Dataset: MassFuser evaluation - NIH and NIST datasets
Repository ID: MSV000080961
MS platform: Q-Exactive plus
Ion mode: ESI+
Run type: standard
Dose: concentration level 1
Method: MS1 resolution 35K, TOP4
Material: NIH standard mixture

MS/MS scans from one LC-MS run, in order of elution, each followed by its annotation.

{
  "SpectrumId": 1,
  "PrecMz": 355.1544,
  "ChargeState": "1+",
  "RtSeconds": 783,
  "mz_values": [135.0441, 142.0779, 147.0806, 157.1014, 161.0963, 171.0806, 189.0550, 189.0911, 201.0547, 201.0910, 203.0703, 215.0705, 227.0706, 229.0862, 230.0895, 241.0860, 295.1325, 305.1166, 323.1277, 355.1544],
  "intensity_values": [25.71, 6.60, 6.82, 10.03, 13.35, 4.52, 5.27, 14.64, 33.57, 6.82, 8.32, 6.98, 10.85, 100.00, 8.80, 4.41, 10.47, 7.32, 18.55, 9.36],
  "assignment": ["C8H7O2+", "", "C10H11O+", "C12H13+", "C11H13O+", "C12H11O+", "C11H9O3+", "C12H13O2+", "C12H9O3+", "C13H13O2+", "C12H11O3+", "C13H11O3+", "C14H11O3+", "C14H13O3+", "", "C15H13O3+", "C19H19O3+ (C2H4O2 lost)", "C20H17O3+ (CH6O2 lost)", "C20H19O4+ (CH4O lost)", "precursor"]
}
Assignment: Ion formula C21H23O5+; adduct and structure open. Class: Coumarins and derivatives. (p = 0.95)

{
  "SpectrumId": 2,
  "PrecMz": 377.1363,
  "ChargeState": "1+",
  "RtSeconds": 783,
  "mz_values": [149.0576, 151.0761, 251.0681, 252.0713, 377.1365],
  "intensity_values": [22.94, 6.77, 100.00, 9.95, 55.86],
  "assignment": ["C7H10NaO2+", "C9H11O2+", "C14H12NaO3+", "", "precursor"]
}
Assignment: Ion C21H22NaO5+, likely [M+Na]+ of C21H22O5; structure open. (p = 0.95)

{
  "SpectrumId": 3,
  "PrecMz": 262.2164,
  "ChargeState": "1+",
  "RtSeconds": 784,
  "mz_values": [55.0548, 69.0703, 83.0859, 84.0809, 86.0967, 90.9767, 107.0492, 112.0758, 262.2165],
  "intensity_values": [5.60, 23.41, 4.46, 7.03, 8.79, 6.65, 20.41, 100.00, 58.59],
  "assignment": ["C4H7+", "C5H9+", "C6H11+", "C5H10N+", "C5H12N+", "", "C7H7O+", "C6H10NO+", "precursor"]
}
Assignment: Ion formula C17H28NO+; adduct and structure open. Class: Piperidines. (p = 0.98)

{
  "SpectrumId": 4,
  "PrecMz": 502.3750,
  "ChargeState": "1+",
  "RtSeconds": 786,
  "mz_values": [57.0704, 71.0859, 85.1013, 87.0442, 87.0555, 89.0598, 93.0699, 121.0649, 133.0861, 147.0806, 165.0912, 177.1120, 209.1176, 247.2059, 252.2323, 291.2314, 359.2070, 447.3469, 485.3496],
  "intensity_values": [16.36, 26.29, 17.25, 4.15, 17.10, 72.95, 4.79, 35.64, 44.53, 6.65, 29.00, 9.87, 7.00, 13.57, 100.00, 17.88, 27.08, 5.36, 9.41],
  "assignment": ["C4H9+", "C5H11+", "C6H13+", "C4H7O2+", "", "", "C7H9+", "C8H9O+", "", "C10H11O+", "C10H13O2+", "", "C12H17O3+", "C17H27O+", "C16H30NO+", "", "C18H31O7+", "", "C27H49O7+ (NH3 lost)"]
}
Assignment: Ion formula C27H52NO7+; adduct and structure open. Class: Benzene and substituted derivatives. (p = 1.00)

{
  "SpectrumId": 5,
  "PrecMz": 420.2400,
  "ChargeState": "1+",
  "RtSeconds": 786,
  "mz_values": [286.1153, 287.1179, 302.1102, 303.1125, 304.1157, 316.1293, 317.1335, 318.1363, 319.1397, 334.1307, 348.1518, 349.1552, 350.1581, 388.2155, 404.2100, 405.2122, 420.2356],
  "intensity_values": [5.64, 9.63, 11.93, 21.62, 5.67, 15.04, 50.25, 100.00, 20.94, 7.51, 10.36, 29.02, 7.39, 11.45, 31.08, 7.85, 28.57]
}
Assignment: Not annotated.

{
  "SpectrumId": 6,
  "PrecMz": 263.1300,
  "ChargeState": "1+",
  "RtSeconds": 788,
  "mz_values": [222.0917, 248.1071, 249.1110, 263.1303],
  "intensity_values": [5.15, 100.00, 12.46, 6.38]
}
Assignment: Not annotated.

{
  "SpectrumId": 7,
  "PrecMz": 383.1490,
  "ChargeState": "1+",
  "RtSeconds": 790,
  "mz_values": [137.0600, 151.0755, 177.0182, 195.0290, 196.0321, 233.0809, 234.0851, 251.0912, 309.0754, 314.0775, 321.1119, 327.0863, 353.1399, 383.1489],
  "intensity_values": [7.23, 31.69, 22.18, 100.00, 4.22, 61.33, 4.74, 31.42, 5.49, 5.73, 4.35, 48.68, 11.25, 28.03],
  "assignment": ["C8H9O2+", "C9H11O2+", "C9H5O4+", "C9H7O5+", "", "C13H13O4+", "", "C13H15O5+", "C18H13O5+ (C4H10O lost)", "", "C20H17O4+ (C2H6O2 lost)", "C18H15O6+ (C4H8 lost)", "C21H21O5+ (CH2O lost)", "precursor"]
}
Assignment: Best ion formula, uncertain: C22H23O6+. (p = 0.88)

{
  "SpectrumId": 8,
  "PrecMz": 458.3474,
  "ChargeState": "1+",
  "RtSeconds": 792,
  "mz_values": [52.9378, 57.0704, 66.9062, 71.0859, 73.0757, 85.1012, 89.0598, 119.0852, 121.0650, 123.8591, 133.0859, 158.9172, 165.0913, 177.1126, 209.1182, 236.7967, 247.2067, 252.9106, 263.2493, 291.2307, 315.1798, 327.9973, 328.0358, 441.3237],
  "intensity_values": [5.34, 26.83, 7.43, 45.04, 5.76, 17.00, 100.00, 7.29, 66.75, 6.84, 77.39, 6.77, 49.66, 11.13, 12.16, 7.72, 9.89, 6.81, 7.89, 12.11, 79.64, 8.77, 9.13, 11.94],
  "assignment": ["", "C4H9+", "", "C5H11+", "", "C6H13+", "", "C9H11+", "C8H9O+", "", "", "", "C10H13O2+", "", "C12H17O3+", "", "C17H27O+", "", "", "", "C16H27O6+", "", "", ""]
}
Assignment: Ion formula C25H48NO6+; adduct and structure open. (p = 1.00)
